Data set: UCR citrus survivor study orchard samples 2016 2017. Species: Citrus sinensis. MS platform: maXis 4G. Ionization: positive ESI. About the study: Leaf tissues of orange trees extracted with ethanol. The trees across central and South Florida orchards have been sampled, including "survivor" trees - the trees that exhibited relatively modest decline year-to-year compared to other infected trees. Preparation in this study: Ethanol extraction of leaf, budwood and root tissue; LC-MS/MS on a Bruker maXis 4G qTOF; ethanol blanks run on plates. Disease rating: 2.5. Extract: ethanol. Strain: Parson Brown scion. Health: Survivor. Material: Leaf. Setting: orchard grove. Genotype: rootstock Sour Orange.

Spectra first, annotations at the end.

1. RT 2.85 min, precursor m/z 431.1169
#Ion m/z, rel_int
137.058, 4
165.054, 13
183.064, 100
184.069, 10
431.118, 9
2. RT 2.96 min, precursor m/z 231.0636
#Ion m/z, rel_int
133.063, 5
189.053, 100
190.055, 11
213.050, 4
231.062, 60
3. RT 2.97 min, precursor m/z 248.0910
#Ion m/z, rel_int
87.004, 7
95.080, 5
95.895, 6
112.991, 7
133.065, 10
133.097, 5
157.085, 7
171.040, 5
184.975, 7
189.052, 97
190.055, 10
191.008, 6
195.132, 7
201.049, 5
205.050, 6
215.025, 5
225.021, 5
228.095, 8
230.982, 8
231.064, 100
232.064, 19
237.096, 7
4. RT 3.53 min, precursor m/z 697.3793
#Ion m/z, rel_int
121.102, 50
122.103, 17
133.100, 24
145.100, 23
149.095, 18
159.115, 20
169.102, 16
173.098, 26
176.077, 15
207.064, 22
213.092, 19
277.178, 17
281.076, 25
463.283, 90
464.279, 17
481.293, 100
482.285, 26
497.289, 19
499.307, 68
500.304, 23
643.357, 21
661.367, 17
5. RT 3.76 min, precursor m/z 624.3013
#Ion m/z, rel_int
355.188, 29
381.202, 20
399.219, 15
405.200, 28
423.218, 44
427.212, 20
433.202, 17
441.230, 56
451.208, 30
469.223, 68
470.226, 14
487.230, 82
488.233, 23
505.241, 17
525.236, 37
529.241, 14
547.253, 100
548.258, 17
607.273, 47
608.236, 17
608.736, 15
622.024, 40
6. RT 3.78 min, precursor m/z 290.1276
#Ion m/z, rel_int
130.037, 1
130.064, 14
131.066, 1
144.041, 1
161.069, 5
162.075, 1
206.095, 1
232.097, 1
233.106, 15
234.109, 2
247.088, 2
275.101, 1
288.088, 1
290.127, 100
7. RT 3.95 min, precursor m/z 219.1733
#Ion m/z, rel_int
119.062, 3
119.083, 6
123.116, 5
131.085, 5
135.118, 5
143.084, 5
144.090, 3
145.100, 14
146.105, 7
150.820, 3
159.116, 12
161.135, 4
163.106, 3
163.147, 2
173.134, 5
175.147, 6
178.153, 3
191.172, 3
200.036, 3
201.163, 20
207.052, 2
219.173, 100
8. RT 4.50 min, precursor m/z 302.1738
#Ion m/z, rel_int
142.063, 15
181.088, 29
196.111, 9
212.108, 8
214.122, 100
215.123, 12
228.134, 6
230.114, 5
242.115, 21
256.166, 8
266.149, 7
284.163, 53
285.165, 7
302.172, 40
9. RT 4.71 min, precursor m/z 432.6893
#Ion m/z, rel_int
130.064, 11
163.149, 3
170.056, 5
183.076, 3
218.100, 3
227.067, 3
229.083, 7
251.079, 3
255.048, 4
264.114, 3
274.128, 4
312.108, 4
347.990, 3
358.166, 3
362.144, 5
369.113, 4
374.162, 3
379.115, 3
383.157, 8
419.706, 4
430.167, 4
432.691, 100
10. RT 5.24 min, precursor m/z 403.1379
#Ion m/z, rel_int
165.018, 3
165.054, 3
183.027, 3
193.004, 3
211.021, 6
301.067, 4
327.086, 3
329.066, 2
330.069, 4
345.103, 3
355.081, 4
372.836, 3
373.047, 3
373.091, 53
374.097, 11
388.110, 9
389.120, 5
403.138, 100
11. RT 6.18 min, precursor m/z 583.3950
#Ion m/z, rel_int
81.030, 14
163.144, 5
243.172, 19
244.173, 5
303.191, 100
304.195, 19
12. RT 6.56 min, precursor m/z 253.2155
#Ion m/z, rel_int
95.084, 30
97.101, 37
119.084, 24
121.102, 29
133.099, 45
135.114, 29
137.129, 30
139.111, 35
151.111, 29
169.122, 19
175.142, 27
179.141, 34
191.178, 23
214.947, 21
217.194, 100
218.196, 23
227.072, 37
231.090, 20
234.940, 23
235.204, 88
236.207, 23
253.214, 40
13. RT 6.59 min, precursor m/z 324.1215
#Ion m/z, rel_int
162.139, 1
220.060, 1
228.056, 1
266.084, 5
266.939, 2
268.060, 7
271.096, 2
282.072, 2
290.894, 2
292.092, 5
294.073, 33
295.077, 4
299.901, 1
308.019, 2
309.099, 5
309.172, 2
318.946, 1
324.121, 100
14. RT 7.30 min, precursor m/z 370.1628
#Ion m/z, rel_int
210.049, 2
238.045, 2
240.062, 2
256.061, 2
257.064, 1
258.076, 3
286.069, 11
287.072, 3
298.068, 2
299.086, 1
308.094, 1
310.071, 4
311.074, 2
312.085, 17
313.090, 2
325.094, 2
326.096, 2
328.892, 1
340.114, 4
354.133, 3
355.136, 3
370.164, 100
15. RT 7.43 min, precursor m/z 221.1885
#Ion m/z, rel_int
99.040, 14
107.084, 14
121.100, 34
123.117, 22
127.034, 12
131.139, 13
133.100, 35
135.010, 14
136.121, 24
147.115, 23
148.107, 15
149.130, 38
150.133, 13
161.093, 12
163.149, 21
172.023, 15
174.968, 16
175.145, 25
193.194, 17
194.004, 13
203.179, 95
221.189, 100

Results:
1 (431.1169): Ion C18H23O12+, likely [M+H]+ of C18H22O12; structure open.
Peaks: 137.058 C8H9O2+; 165.054 C9H9O3+; 183.064 C9H11O4+; 431.118 C18H23O12+ (precursor)
2 (231.0636): Ion C13H11O4+, likely [M+H]+ of C13H10O4; structure open.
Candidates for C13H10O4 [M+H]+, with the chance of each: 7-hydroxy-6-(3-oxobut-1-en-1-yl)-2H-chromen-2-one, CC(=O)C=Cc1cc2ccc(=O)oc2cc1O: 30%; 7-hydroxy-3-[(E)-3-oxobut-1-enyl]chromen-2-one, CC(=O)C=Cc1cc2ccc(O)cc2oc1=O: 5%; something else: 65%
Peaks: 133.063 C9H9O+ (loss of C4H2O3); 189.053 C11H9O3+ (loss of C2H2O); 231.062 C13H11O4+ (precursor)
3 (248.0910): Composition C13H14NO4+; not identified further. Another ion of the same compound would help confirm this.
Peaks: 133.065 C9H9O+ (loss of C4H5NO3); 189.052 C11H9O3+ (loss of C2H5NO); 231.064 C13H11O4+ (loss of NH3)
4 (697.3793): Composition C36H57O13+; not identified further.
Peaks: 133.100 C10H13+; 145.100 C11H13+; 149.095 C10H13O+; 159.115 C12H15+; 207.064 C11H11O4+; 277.178 C17H25O3+; 281.076 C17H13O4+; 463.283 C23H43O9+; 481.293 C23H45O10+; 497.289 C23H45O11+; 499.307 C23H47O11+ (loss of C13H10O2); 643.357 C33H55O12+ (loss of C3H2O)
5 (624.3013): Ion C31H46NO12+, likely [M+NH4]+ of C31H42O12; structure open.
Peaks: 355.188 C22H27O4+; 381.202 C24H29O4+; 399.219 C17H35O10+; 423.218 C19H35O10+; 433.202 C20H33O10+ (loss of C11H13NO2); 441.230 C19H37O11+ (loss of C12H9NO); 469.223 C20H37O12+ (loss of C11H9N); 487.230 C27H35O8+ (loss of C4H11NO4); 505.241 C27H37O9+ (loss of C4H9NO3); 529.241 C29H37O9+ (loss of C2H9NO3); 547.253 C29H39O10+ (loss of C2H7NO2); 607.273 C31H43O12+ (loss of NH3)
6 (290.1276): Ion C18H16N3O+, likely [M+H]+ of C18H15N3O; structure open.
Peaks: 130.064 C9H8N+ (loss of C9H8N2O); 161.069 C9H9N2O+ (loss of C9H7N); 206.095 C15H12N+ (loss of C3H4N2O); 233.106 C16H13N2+ (loss of C2H3NO); 290.127 C18H16N3O+ (precursor)
7 (219.1733): Composition C15H23O+; not identified further.
Peaks: 123.116 C9H15+ (loss of C6H8O); 131.085 C10H11+ (loss of C5H12O); 145.100 C11H13+ (loss of C4H10O); 159.116 C12H15+ (loss of C3H8O); 163.147 C12H19+ (loss of C3H4O); 175.147 C13H19+ (loss of C2H4O); 201.163 C15H21+ (loss of H2O); 219.173 C15H23O+ (precursor)
8 (302.1738): Ion C18H24NO3+, likely [M+H]+ of C18H23NO3; structure open. Likely class: Indoles and derivatives.
Peaks: 142.063 C10H8N+ (loss of C8H16O3); 196.111 C14H14N+ (loss of C4H10O3); 214.122 C14H16NO+ (loss of C4H8O2); 230.114 C14H16NO2+ (loss of C4H8O); 242.115 C15H16NO2+ (loss of C3H8O); 256.166 C17H22NO+ (loss of CH2O2); 284.163 C18H22NO2+ (loss of H2O); 302.172 C18H24NO3+ (precursor)
9 (432.6893): Unknown.
10 (403.1379): Formula C21H22O8, ion [M+H]+. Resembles Nobiletin (COc1ccc(-c2cc(=O)c3c(OC)c(OC)c(OC)c(OC)c3o2)cc1OC) but not peak for peak; possibly an isomer.
Peaks: 165.054 C9H9O3+; 183.027 C8H7O5+; 211.021 C9H7O6+ (loss of C12H16O2); 301.067 C16H13O6+ (loss of C5H10O2); 327.086 C18H15O6+ (loss of C3H8O2); 329.066 C17H13O7+ (loss of C4H10O); 355.081 C19H15O7+ (loss of C2H8O); 373.091 C19H17O8+ (loss of C2H6); 403.138 C21H23O8+ (precursor)
11 (583.3950): Composition C34H56NaO6+; not identified further.
Peaks: 81.030 C3H6NaO+; 243.172 C17H23O+
12 (253.2155): Composition C16H29O2+; not identified further.
Peaks: 95.084 C7H11+ (loss of C9H18O2); 97.101 C7H13+ (loss of C9H16O2); 119.084 C9H11+ (loss of C7H18O2); 133.099 C10H13+ (loss of C6H16O2); 139.111 C9H15O+ (loss of C7H14O); 151.111 C10H15O+ (loss of C6H14O); 169.122 C10H17O2+ (loss of C6H12); 179.141 C12H19O+ (loss of C4H10O); 191.178 C14H23+ (loss of C2H6O2); 217.194 C16H25+ (loss of 2 H2O); 235.204 C16H27O+ (loss of H2O); 253.214 C16H29O2+ (precursor)
13 (324.1215): Composition C19H18NO4+; not identified further. Likely class: Quinolines and derivatives.
Peaks: 220.060 C11H10NO4+ (loss of C8H8); 268.060 C15H10NO4+ (loss of C4H8); 282.072 C16H12NO4+ (loss of C3H6); 292.092 C18H14NO3+ (loss of CH4O); 294.073 C17H12NO4+ (loss of C2H6); 324.121 C19H18NO4+ (precursor)
14 (370.1628): Ion C21H24NO5+, likely [M+H]+ of C21H23NO5; structure open.
Peaks: 240.062 C14H10NO3+ (loss of C7H14O2); 258.076 C14H12NO4+ (loss of C7H12O); 286.069 C15H12NO5+ (loss of C6H12); 298.068 C16H12NO5+ (loss of C5H12); 312.085 C17H14NO5+ (loss of C4H10); 340.114 C19H18NO5+ (loss of C2H6); 354.133 C20H20NO5+ (loss of CH4); 370.164 C21H24NO5+ (precursor)
15 (221.1885): Composition C15H25O+; not identified further.
Peaks: 107.084 C8H11+ (loss of C7H14O); 121.100 C9H13+ (loss of C6H12O); 133.100 C10H13+ (loss of C5H12O); 147.115 C11H15+ (loss of C4H10O); 149.130 C11H17+ (loss of C4H8O); 175.145 C13H19+ (loss of C2H6O); 193.194 C14H25+ (loss of CO); 203.179 C15H23+ (loss of H2O); 221.189 C15H25O+ (precursor)
